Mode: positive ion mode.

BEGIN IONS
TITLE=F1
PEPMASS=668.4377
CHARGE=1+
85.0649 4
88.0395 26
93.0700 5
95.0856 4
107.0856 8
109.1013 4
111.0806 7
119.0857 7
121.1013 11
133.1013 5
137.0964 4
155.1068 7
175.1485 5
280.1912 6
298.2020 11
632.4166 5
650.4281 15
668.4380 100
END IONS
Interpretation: Ion formula C36H62NO10+; adduct and structure open. Estimated probability 0.99. It comes off at 506 s.
Peaks:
  668.4380 precursor
  650.4281 C36H60NO9+ (loss of H2O)
  632.4166 C36H58NO8+ (loss of 2 H2O)
  298.2020 C16H28NO4+
  280.1912 C16H26NO3+
  175.1485 C13H19+
  155.1068 C9H15O2+
  137.0964 C9H13O+
  133.1013 C10H13+
  121.1013 C9H13+
  119.0857 C9H11+
  111.0806 C7H11O+
  109.1013 C8H13+
  107.0856 C8H11+
  95.0856 C7H11+
  93.0700 C7H9+
  88.0395 C3H6NO2+
  85.0649 C5H9O+

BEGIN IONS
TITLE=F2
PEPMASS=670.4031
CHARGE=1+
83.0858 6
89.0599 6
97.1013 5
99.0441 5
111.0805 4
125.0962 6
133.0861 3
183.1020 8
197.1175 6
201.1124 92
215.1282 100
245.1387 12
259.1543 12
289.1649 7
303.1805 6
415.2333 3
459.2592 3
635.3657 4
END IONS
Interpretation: Likely formula C31H56O14 ([M+NH4]+, ion C31H60NO14+). Likely class: Carboxylic acids and derivatives. Estimated probability 0.93. It comes off at 506 s.
Peaks:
  303.1805 C15H27O6+
  289.1649 C14H25O6+
  259.1543 C13H23O5+
  245.1387 C12H21O5+
  215.1282 C11H19O4+
  201.1124 C10H17O4+
  197.1175 C11H17O3+
  183.1020 C10H15O3+
  125.0962 C8H13O+
  111.0805 C7H11O+
  99.0441 C5H7O2+
  97.1013 C7H13+
  89.0599 C4H9O2+
  83.0858 C6H11+
Structure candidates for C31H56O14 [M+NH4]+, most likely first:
  O=C(O)CCCCCCCC(=O)OCCOCCOCCOCCOCCOCCOCCOC(=O)CCCCCCC(=O)O (in silico) 19%
  not listed 81%

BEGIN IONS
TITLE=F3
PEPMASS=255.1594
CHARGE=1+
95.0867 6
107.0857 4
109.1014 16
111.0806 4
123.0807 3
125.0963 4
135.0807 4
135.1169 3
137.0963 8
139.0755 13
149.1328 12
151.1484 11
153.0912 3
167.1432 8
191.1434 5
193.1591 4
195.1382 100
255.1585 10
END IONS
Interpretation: Ion formula C14H23O4+; adduct and structure open. Estimated probability 0.99. It comes off at 506 s.
Peaks:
  255.1585 precursor
  195.1382 C12H19O2+ (loss of C2H4O2)
  193.1591 C13H21O+ (loss of CH2O3)
  191.1434 C13H19O+ (loss of CH2O2 + H2O)
  167.1432 C11H19O+ (loss of C3H4O3)
  151.1484 C11H19+
  149.1328 C11H17+
  139.0755 C8H11O2+
  137.0963 C9H13O+
  135.0807 C9H11O+
  125.0963 C8H13O+
  111.0806 C7H11O+
  109.1014 C8H13+

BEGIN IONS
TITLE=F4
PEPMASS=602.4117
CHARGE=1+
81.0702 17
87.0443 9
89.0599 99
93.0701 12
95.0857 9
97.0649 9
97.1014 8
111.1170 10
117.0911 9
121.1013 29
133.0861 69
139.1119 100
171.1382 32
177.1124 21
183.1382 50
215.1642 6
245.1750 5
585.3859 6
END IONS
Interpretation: Likely formula C28H56O12 ([M+NH4]+, ion C28H60NO12+). Likely class: Fatty Acyls. Estimated probability 0.99. It comes off at 507 s.
Peaks:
  585.3859 C28H57O12+ (loss of NH3)
  245.1750 C13H25O4+
  215.1642 C12H23O3+
  183.1382 C11H19O2+
  177.1124 C8H17O4+
  171.1382 C10H19O2+
  139.1119 C9H15O+
  133.0861 C6H13O3+
  121.1013 C9H13+
  117.0911 C6H13O2+
  111.1170 C8H15+
  97.1014 C7H13+
  97.0649 C6H9O+
  95.0857 C7H11+
  93.0701 C7H9+
  89.0599 C4H9O2+
  87.0443 C4H7O2+
  81.0702 C6H9+

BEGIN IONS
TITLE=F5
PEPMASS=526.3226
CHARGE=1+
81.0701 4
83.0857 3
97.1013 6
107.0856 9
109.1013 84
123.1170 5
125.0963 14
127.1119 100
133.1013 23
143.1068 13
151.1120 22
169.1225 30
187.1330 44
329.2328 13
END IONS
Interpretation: Likely formula C24H44O11 ([M+NH4]+, ion C24H48NO11+). Likely class: Fatty Acyls. Estimated probability 1.00. It comes off at 508 s.
Peaks:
  329.2328 C18H33O5+
  187.1330 C10H19O3+
  169.1225 C10H17O2+
  151.1120 C10H15O+
  143.1068 C8H15O2+
  133.1013 C10H13+
  127.1119 C8H15O+
  125.0963 C8H13O+
  123.1170 C9H15+
  109.1013 C8H13+
  107.0856 C8H11+
  97.1013 C7H13+
  81.0701 C6H9+

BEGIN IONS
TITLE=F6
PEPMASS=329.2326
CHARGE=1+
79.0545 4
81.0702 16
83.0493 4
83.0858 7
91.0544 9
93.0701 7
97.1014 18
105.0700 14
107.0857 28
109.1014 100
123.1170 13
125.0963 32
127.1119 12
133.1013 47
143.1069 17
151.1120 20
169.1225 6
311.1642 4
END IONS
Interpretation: Ion formula C18H33O5+; adduct and structure open. Estimated probability 0.99. It comes off at 508 s.
Peaks:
  169.1225 C10H17O2+
  151.1120 C10H15O+
  143.1069 C8H15O2+
  133.1013 C10H13+
  127.1119 C8H15O+
  125.0963 C8H13O+
  123.1170 C9H15+
  109.1014 C8H13+
  107.0857 C8H11+
  105.0700 C8H9+
  97.1014 C7H13+
  93.0701 C7H9+
  91.0544 C7H7+
  83.0858 C6H11+
  83.0493 C5H7O+
  81.0702 C6H9+
  79.0545 C6H7+

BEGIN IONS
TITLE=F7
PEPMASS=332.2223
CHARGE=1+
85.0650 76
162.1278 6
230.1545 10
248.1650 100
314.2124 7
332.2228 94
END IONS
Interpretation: Ion formula C20H30NO3+; adduct and structure open. Estimated probability 1.00. It comes off at 509 s.
Peaks:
  332.2228 precursor
  314.2124 C20H28NO2+ (loss of H2O)
  248.1650 C15H22NO2+ (loss of C5H8O)
  230.1545 C15H20NO+
  162.1278 C11H16N+
  85.0650 C5H9O+

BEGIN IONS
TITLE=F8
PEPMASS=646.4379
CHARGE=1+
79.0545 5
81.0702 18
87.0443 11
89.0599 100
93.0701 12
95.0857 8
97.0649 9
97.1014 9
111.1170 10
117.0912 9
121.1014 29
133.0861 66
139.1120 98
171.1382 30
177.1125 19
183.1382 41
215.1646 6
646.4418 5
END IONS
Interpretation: Likely formula C30H60O13 ([M+NH4]+, ion C30H64NO13+). Likely class: Fatty Acyls. Estimated probability 1.00. It comes off at 509 s.
Peaks:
  646.4418 precursor
  215.1646 C12H23O3+
  183.1382 C11H19O2+
  177.1125 C8H17O4+
  171.1382 C10H19O2+
  139.1120 C9H15O+
  133.0861 C6H13O3+
  121.1014 C9H13+
  117.0912 C6H13O2+
  111.1170 C8H15+
  97.1014 C7H13+
  97.0649 C6H9O+
  95.0857 C7H11+
  93.0701 C7H9+
  89.0599 C4H9O2+
  87.0443 C4H7O2+
  81.0702 C6H9+
  79.0545 C6H7+

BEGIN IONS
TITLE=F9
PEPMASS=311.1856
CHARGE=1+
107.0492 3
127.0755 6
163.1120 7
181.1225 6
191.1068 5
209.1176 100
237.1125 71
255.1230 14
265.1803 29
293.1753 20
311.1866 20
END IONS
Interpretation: Ion formula C17H27O5+; adduct and structure open. Estimated probability 0.94. It comes off at 509 s.
Peaks:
  311.1866 precursor
  293.1753 C17H25O4+ (loss of H2O)
  265.1803 C16H25O3+ (loss of CH2O2)
  255.1230 C13H19O5+ (loss of C4H8)
  237.1125 C13H17O4+ (loss of C4H10O)
  209.1176 C12H17O3+
  191.1068 C12H15O2+
  181.1225 C11H17O2+
  163.1120 C11H15O+
  127.0755 C7H11O2+

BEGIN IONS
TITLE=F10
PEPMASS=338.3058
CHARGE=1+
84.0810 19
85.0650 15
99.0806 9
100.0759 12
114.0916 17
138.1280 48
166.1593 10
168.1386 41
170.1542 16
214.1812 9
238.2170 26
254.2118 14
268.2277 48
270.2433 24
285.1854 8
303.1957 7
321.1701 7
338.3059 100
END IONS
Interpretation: Ion formula C21H40NO2+; adduct and structure open. Estimated probability 0.98. It comes off at 510 s.
Peaks:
  338.3059 precursor
  270.2433 C16H32NO2+ (loss of C5H8)
  268.2277 C16H30NO2+ (loss of C5H10)
  254.2118 C15H28NO2+ (loss of C6H12)
  238.2170 C15H28NO+
  214.1812 C12H24NO2+
  170.1542 C10H20NO+
  168.1386 C10H18NO+
  166.1593 C11H20N+
  138.1280 C9H16N+
  114.0916 C6H12NO+
  100.0759 C5H10NO+
  99.0806 C6H11O+
  85.0650 C5H9O+
  84.0810 C5H10N+

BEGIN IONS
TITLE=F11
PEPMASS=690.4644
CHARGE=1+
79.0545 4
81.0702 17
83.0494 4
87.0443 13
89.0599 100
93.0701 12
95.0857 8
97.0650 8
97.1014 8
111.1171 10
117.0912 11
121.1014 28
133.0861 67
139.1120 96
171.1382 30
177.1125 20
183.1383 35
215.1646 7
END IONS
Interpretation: Likely formula C32H64O14 ([M+NH4]+, ion C32H68NO14+). Likely class: Fatty Acyls. Estimated probability 1.00. It comes off at 510 s.
Peaks:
  215.1646 C12H23O3+
  183.1383 C11H19O2+
  177.1125 C8H17O4+
  171.1382 C10H19O2+
  139.1120 C9H15O+
  133.0861 C6H13O3+
  121.1014 C9H13+
  117.0912 C6H13O2+
  111.1171 C8H15+
  97.1014 C7H13+
  97.0650 C6H9O+
  95.0857 C7H11+
  93.0701 C7H9+
  89.0599 C4H9O2+
  87.0443 C4H7O2+
  83.0494 C5H7O+
  81.0702 C6H9+
  79.0545 C6H7+

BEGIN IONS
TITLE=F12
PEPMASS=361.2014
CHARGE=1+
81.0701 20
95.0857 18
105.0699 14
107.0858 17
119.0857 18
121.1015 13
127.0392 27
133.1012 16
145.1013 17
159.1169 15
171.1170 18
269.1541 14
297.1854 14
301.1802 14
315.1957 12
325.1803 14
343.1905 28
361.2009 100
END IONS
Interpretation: Ion formula C21H29O5+; adduct and structure open. Estimated probability 1.00. It comes off at 512 s.
Peaks:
  361.2009 precursor
  343.1905 C21H27O4+ (loss of H2O)
  325.1803 C21H25O3+ (loss of 2 H2O)
  315.1957 C20H27O3+ (loss of CH2O2)
  301.1802 C19H25O3+ (loss of C2H4O2)
  297.1854 C20H25O2+ (loss of CH2O2 + H2O)
  269.1541 C18H21O2+ (loss of C3H8O3)
  171.1170 C13H15+
  159.1169 C12H15+
  145.1013 C11H13+
  133.1012 C10H13+
  127.0392 C6H7O3+
  121.1015 C9H13+
  119.0857 C9H11+
  107.0858 C8H11+
  105.0699 C8H9+
  95.0857 C7H11+
  81.0701 C6H9+

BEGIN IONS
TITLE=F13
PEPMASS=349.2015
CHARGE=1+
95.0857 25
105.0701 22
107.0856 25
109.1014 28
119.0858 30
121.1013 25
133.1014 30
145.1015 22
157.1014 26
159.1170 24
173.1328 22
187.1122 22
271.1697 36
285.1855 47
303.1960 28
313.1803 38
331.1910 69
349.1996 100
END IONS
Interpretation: Likely formula C20H28O5 ([M+H]+, ion C20H29O5+). Estimated probability 0.90. It comes off at 513 s.
Peaks:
  349.1996 precursor
  331.1910 C20H27O4+ (loss of H2O)
  313.1803 C20H25O3+ (loss of 2 H2O)
  303.1960 C19H27O3+ (loss of CH2O2)
  285.1855 C19H25O2+ (loss of CH2O2 + H2O)
  271.1697 C18H23O2+ (loss of C2H6O3)
  187.1122 C13H15O+
  173.1328 C13H17+
  159.1170 C12H15+
  157.1014 C12H13+
  145.1015 C11H13+
  133.1014 C10H13+
  121.1013 C9H13+
  119.0858 C9H11+
  109.1014 C8H13+
  107.0856 C8H11+
  105.0701 C8H9+
  95.0857 C7H11+

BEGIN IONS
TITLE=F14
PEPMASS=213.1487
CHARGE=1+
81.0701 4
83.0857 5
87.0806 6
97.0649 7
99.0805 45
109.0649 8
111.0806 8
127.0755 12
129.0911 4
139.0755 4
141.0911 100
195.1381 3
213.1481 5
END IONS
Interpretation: Ion formula C12H21O3+; adduct and structure open. Estimated probability 1.00. It comes off at 513 s.
Peaks:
  213.1481 precursor
  141.0911 C8H13O2+ (loss of C4H8O)
  129.0911 C7H13O2+ (loss of C5H8O)
  127.0755 C7H11O2+ (loss of C5H10O)
  111.0806 C7H11O+
  109.0649 C7H9O+
  99.0805 C6H11O+
  97.0649 C6H9O+
  87.0806 C5H11O+
  83.0857 C6H11+

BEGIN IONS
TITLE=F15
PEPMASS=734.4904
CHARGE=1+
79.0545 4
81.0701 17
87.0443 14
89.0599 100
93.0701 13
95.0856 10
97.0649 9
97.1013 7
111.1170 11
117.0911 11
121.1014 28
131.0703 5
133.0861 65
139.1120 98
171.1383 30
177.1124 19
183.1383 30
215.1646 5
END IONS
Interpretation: Likely formula C34H68O15 ([M+NH4]+, ion C34H72NO15+). Likely class: Fatty Acyls. Estimated probability 0.99. It comes off at 513 s.
Peaks:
  215.1646 C12H23O3+
  183.1383 C11H19O2+
  177.1124 C8H17O4+
  171.1383 C10H19O2+
  139.1120 C9H15O+
  133.0861 C6H13O3+
  131.0703 C6H11O3+
  121.1014 C9H13+
  117.0911 C6H13O2+
  111.1170 C8H15+
  97.1013 C7H13+
  97.0649 C6H9O+
  95.0856 C7H11+
  93.0701 C7H9+
  89.0599 C4H9O2+
  87.0443 C4H7O2+
  81.0701 C6H9+
  79.0545 C6H7+

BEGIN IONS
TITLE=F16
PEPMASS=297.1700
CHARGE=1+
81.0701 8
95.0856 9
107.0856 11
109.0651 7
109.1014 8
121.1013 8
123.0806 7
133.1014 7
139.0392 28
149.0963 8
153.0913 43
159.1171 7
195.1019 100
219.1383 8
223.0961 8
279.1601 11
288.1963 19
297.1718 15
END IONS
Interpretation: Ion formula C16H25O5+; adduct and structure open. Estimated probability 1.00. It comes off at 514 s.
Peaks:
  297.1718 precursor
  279.1601 C16H23O4+ (loss of H2O)
  223.0961 C12H15O4+ (loss of C4H10O)
  219.1383 C14H19O2+ (loss of C2H6O3)
  195.1019 C11H15O3+
  159.1171 C12H15+
  153.0913 C9H13O2+
  149.0963 C10H13O+
  139.0392 C7H7O3+
  133.1014 C10H13+
  123.0806 C8H11O+
  121.1013 C9H13+
  109.1014 C8H13+
  109.0651 C7H9O+
  107.0856 C8H11+
  95.0856 C7H11+
  81.0701 C6H9+

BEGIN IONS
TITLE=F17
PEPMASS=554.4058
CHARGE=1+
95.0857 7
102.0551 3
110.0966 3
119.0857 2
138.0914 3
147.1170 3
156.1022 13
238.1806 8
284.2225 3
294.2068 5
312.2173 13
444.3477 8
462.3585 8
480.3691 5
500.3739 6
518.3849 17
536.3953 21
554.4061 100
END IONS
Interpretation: Ion formula C31H56NO7+; adduct and structure open. Estimated probability 0.91. It comes off at 514 s.
Peaks:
  554.4061 precursor
  536.3953 C31H54NO6+ (loss of H2O)
  518.3849 C31H52NO5+ (loss of 2 H2O)
  500.3739 C31H50NO4+ (loss of 3 H2O)
  480.3691 C28H50NO5+ (loss of C3H6O2)
  462.3585 C28H48NO4+ (loss of C3H8O3)
  444.3477 C28H46NO3+
  312.2173 C17H30NO4+
  294.2068 C17H28NO3+
  284.2225 C16H30NO3+
  238.1806 C14H24NO2+
  156.1022 C8H14NO2+
  147.1170 C11H15+
  138.0914 C8H12NO+
  119.0857 C9H11+
  110.0966 C7H12N+
  102.0551 C4H8NO2+
  95.0857 C7H11+

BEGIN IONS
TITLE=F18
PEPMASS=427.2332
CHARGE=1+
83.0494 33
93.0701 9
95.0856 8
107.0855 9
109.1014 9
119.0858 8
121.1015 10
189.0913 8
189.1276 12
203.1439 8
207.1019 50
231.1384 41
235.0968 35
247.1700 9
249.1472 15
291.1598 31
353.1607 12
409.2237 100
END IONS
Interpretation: Ion formula C22H35O8+; adduct and structure open. Estimated probability 0.96. It comes off at 516 s.
Peaks:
  409.2237 C22H33O7+ (loss of H2O)
  353.1607 C18H25O7+ (loss of C4H10O)
  291.1598 C17H23O4+
  247.1700 C16H23O2+
  235.0968 C13H15O4+
  231.1384 C15H19O2+
  207.1019 C12H15O3+
  203.1439 C14H19O+
  189.1276 C13H17O+
  189.0913 C12H13O2+
  121.1015 C9H13+
  119.0858 C9H11+
  109.1014 C8H13+
  107.0855 C8H11+
  95.0856 C7H11+
  93.0701 C7H9+
  83.0494 C5H7O+

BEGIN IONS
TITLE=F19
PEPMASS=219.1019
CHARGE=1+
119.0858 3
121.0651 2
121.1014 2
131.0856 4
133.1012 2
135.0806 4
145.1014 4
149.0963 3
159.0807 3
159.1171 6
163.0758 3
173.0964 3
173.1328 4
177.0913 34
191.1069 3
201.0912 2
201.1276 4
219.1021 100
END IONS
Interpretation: Ion formula C13H15O3+; adduct and structure open. Estimated probability 1.00. It comes off at 517 s.
Peaks:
  219.1021 precursor
  201.0912 C13H13O2+ (loss of H2O)
  191.1069 C12H15O2+ (loss of CO)
  177.0913 C11H13O2+ (loss of C2H2O)
  173.0964 C12H13O+ (loss of CH2O2)
  163.0758 C10H11O2+ (loss of C3H4O)
  159.0807 C11H11O+ (loss of C2H4O2)
  149.0963 C10H13O+ (loss of C3H2O2)
  145.1014 C11H13+ (loss of C2H2O3)
  135.0806 C9H11O+ (loss of C4H4O2)
  133.1012 C10H13+ (loss of C3H2O3)
  131.0856 C10H11+ (loss of C3H4O3)
  121.1014 C9H13+ (loss of C4H2O3)
  121.0651 C8H9O+ (loss of C5H6O2)
  119.0858 C9H11+

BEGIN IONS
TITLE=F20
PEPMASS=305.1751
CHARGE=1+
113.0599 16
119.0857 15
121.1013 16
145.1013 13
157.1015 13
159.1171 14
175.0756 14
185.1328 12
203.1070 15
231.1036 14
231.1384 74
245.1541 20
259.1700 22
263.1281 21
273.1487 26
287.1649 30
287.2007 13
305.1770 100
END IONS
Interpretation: Not annotated. It comes off at 518 s.

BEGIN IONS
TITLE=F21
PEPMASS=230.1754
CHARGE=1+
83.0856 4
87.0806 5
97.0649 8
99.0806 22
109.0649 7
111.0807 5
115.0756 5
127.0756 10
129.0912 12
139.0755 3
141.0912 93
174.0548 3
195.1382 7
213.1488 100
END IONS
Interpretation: Likely formula C12H20O3 ([M+NH4]+, ion C12H24NO3+). Estimated probability 0.94. It comes off at 519 s.
Peaks:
  213.1488 C12H21O3+ (loss of NH3)
  195.1382 C12H19O2+ (loss of H2O + NH3)
  141.0912 C8H13O2+ (loss of C4H11NO)
  129.0912 C7H13O2+
  127.0756 C7H11O2+
  115.0756 C6H11O2+
  111.0807 C7H11O+
  109.0649 C7H9O+
  99.0806 C6H11O+
  97.0649 C6H9O+
  87.0806 C5H11O+
  83.0856 C6H11+

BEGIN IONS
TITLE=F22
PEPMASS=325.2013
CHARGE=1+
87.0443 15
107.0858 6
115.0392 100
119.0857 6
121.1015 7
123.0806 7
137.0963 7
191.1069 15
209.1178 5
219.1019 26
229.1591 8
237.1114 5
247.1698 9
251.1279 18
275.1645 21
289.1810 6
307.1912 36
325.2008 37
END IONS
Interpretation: Ion formula C18H29O5+; adduct and structure open. Estimated probability 0.99. It comes off at 520 s.
Peaks:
  325.2008 precursor
  307.1912 C18H27O4+ (loss of H2O)
  289.1810 C18H25O3+ (loss of 2 H2O)
  275.1645 C17H23O3+ (loss of CH6O2)
  251.1279 C14H19O4+ (loss of C4H10O)
  247.1698 C16H23O2+ (loss of C2H6O3)
  229.1591 C16H21O+ (loss of C2H8O4)
  209.1178 C12H17O3+
  191.1069 C12H15O2+
  137.0963 C9H13O+
  123.0806 C8H11O+
  121.1015 C9H13+
  119.0857 C9H11+
  115.0392 C5H7O3+
  107.0858 C8H11+
  87.0443 C4H7O2+

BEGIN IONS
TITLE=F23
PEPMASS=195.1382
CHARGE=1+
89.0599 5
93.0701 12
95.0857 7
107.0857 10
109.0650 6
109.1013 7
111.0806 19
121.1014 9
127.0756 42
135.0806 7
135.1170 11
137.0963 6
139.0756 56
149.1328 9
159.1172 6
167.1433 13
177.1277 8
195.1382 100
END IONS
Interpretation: Ion formula C12H19O2+; adduct and structure open. Estimated probability 1.00. It comes off at 521 s.
Peaks:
  195.1382 precursor
  177.1277 C12H17O+ (loss of H2O)
  167.1433 C11H19O+ (loss of CO)
  159.1172 C12H15+ (loss of 2 H2O)
  149.1328 C11H17+ (loss of CH2O2)
  139.0756 C8H11O2+ (loss of C4H8)
  137.0963 C9H13O+ (loss of C3H6O)
  135.1170 C10H15+ (loss of C2H4O2)
  135.0806 C9H11O+ (loss of C3H8O)
  127.0756 C7H11O2+ (loss of C5H8)
  121.1014 C9H13+ (loss of C3H6O2)
  111.0806 C7H11O+ (loss of C5H8O)
  109.1013 C8H13+ (loss of C4H6O2)
  109.0650 C7H9O+ (loss of C5H10O)
  107.0857 C8H11+ (loss of C4H8O2)
  95.0857 C7H11+
  93.0701 C7H9+

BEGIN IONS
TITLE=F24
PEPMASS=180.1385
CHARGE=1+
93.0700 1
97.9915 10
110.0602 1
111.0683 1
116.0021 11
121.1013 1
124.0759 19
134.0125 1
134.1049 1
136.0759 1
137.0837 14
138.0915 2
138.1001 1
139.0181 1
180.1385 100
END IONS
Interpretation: Ion formula C11H18NO+; adduct and structure open. Estimated probability 1.00. It comes off at 522 s.
Peaks:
  180.1385 precursor
  138.0915 C8H12NO+ (loss of C3H6)
  137.0837 C8H11NO+•
  136.0759 C8H10NO+ (loss of C3H8)
  124.0759 C7H10NO+ (loss of C4H8)
  110.0602 C6H8NO+ (loss of C5H10)
  93.0700 C7H9+ (loss of C4H9NO)

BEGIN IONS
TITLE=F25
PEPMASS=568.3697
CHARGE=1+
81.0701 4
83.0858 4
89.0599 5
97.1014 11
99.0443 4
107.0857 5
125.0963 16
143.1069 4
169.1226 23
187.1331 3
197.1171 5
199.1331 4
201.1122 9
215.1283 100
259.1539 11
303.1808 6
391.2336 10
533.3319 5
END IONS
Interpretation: Likely formula C27H50O11 ([M+NH4]+, ion C27H54NO11+). Estimated probability 0.99. It comes off at 523 s.
Peaks:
  533.3319 C27H49O10+ (loss of H2O + NH3)
  391.2336 C19H35O8+
  303.1808 C15H27O6+
  259.1539 C13H23O5+
  215.1283 C11H19O4+
  201.1122 C10H17O4+
  199.1331 C11H19O3+
  197.1171 C11H17O3+
  169.1226 C10H17O2+
  125.0963 C8H13O+
  107.0857 C8H11+
  97.1014 C7H13+
  89.0599 C4H9O2+
  81.0701 C6H9+

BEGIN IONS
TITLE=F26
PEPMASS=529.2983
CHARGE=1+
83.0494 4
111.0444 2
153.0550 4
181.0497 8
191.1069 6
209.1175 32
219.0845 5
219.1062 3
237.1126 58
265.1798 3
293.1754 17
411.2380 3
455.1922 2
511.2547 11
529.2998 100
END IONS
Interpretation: Likely formula C25H46O10 ([M+Na]+, ion C25H46NaO10+). Another ion of the same compound would help confirm this. Estimated probability 0.92. It comes off at 523 s.
Peaks:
  529.2998 precursor
  411.2380 C22H35O7+
  265.1798 C16H25O3+
  237.1126 C13H17O4+
  219.0845 C7H16NaO6+
  209.1175 C12H17O3+
  191.1069 C12H15O2+
  181.0497 C9H9O4+
  153.0550 C8H9O3+
  83.0494 C5H7O+

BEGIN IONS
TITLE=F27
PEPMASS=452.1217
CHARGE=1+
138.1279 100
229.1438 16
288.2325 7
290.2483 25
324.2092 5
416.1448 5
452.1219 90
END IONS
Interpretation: No confident match or formula. It comes off at 525 s.

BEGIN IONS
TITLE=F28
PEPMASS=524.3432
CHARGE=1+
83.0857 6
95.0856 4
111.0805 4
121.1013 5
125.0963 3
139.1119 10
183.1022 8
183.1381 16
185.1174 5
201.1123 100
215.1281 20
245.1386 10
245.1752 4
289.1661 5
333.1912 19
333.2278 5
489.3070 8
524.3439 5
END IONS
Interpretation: Likely formula C25H46O10 ([M+NH4]+, ion C25H50NO10+). Estimated probability 0.99. It comes off at 525 s.
Peaks:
  524.3439 precursor
  489.3070 C25H45O9+ (loss of H2O + NH3)
  333.2278 C17H33O6+
  333.1912 C16H29O7+
  245.1752 C13H25O4+
  245.1386 C12H21O5+
  215.1281 C11H19O4+
  201.1123 C10H17O4+
  185.1174 C10H17O3+
  183.1381 C11H19O2+
  183.1022 C10H15O3+
  139.1119 C9H15O+
  121.1013 C9H13+
  111.0805 C7H11O+
  83.0857 C6H11+

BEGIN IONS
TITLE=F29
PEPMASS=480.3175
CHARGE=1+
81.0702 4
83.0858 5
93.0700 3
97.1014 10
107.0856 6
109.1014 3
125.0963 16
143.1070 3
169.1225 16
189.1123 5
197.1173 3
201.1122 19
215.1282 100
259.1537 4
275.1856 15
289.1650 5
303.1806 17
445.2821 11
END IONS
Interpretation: Likely formula C23H42O9 ([M+NH4]+, ion C23H46NO9+). Estimated probability 0.97. It comes off at 525 s.
Peaks:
  303.1806 C15H27O6+
  289.1650 C14H25O6+
  275.1856 C14H27O5+
  215.1282 C11H19O4+
  201.1122 C10H17O4+
  189.1123 C9H17O4+
  169.1225 C10H17O2+
  125.0963 C8H13O+
  107.0856 C8H11+
  97.1014 C7H13+
  83.0858 C6H11+

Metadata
Source given for the study: environmental samples
Instrument: Q Exactive
Preparation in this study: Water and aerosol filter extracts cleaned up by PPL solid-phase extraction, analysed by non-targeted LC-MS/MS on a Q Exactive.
Sample metadata: material: coastal water dissolved organic matter (PPL extract)
Data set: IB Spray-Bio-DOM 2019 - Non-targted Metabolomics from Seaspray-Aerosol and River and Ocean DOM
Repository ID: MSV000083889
